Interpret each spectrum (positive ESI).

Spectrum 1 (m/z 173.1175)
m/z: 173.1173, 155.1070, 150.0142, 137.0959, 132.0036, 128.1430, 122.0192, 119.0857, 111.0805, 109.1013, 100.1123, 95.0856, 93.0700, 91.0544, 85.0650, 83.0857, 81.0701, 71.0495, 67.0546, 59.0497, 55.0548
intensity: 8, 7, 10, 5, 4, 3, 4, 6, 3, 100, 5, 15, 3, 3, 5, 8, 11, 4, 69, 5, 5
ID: Assigned ions: 109.1013 C8H13+, 67.0546 C5H7+. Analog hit: FA 9:2 | [M+H]+ | delta +18.0106 | +H2O. Ion formula C9H17O3+. Most simply water added: a hydrated form, or a less dehydrated ion of the same compound, position undetermined. Treat the relationship as a lead only. It comes off at 373 s.

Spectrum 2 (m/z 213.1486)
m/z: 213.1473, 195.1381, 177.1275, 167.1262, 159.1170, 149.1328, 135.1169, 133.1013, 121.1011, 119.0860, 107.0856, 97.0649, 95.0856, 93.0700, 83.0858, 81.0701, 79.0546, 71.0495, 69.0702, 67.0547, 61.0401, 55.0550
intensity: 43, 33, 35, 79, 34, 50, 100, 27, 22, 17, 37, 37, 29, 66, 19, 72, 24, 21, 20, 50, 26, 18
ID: Assigned ions: 149.1328 C11H17+, 93.0700 C7H9+, 81.0701 C6H9+, 67.0547 C5H7+. Ion formula C12H21O3+; adduct and structure open. It comes off at 374 s.

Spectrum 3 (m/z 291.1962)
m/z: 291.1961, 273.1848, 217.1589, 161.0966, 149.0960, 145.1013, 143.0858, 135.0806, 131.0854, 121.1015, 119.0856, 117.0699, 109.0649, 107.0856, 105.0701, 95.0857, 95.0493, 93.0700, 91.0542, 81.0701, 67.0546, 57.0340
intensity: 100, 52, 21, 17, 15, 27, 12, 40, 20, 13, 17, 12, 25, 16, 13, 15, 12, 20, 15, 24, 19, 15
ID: Main product ions: 273.1848 C18H25O2+, 145.1013 C11H13+, 135.0806 C9H11O+, 109.0649 C7H9O+. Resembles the [M+H-2H2O]+ spectrum of FA 18:2;O3 (m/z 293.2111); the precursor differs by -H2. That gives C18H27O3+. The scaffold is a hypothesis. It comes off at 371 s.

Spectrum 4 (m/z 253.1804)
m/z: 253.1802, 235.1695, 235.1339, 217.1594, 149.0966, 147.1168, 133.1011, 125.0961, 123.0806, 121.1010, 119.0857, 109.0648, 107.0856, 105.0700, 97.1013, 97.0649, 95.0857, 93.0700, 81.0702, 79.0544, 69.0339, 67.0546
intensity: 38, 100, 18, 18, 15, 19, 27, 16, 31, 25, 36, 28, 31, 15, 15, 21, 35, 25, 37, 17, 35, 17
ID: Assigned ions: 235.1695 C15H23O2+, 81.0702 C6H9+. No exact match. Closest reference: FA 18:2;O3 ([M+H-H2O]+ 311.2217), shifted by -58.0419 (-C3H6O). Ion formula C15H25O3+. The link is tentative. It comes off at 373 s.

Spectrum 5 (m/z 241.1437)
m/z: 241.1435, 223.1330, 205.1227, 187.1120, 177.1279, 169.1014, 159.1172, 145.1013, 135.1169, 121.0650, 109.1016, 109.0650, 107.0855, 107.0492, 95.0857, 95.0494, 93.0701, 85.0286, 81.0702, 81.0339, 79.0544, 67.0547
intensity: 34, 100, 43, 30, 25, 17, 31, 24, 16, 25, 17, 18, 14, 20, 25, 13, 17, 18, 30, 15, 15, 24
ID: Assigned ions: 223.1330 C13H19O3+, 205.1227 C13H17O2+, 187.1120 C13H15O+, 159.1172 C12H15+. Likely formula C13H20O4 ([M+H]+, ion C13H21O4+). It comes off at 371 s.

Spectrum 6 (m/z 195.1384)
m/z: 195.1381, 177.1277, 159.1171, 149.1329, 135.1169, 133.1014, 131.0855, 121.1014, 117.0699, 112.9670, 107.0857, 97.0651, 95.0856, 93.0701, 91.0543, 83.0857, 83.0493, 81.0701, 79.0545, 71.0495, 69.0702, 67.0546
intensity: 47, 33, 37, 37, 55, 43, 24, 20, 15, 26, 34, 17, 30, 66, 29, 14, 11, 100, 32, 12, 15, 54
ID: Assigned ions: 159.1171 C12H15+, 93.0701 C7H9+, 81.0701 C6H9+, 67.0546 C5H7+. Ion formula C12H19O2+; adduct and structure open. It comes off at 370 s.

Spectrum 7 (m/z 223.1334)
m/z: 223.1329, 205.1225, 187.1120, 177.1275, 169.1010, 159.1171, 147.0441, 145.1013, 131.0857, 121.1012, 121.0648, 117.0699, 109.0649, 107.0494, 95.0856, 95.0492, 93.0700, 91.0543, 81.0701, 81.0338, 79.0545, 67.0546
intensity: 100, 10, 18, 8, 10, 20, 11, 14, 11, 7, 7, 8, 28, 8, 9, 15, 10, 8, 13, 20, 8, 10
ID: Main product ions: 159.1171 C12H15+, 109.0649 C7H9O+. Ion formula C13H19O3+; adduct and structure open. May be an in-source fragment of scan 5. It comes off at 375 s.

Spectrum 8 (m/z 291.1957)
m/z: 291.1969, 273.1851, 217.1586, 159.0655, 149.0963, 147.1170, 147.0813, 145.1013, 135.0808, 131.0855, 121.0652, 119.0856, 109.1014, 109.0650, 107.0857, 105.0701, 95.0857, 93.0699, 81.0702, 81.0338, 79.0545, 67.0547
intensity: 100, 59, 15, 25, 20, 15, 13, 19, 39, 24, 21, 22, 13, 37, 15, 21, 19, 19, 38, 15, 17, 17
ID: Peaks explained: 273.1851 C18H25O2+, 135.0808 C9H11O+. Ion formula C18H27O3+; adduct and structure open. It comes off at 376 s.

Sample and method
Mass spectrometer: Q Exactive
Method: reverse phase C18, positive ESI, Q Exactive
Material: Pickles
Extract: methanol-water 1:1
Dataset: Burger ingredients common human diet
Tags: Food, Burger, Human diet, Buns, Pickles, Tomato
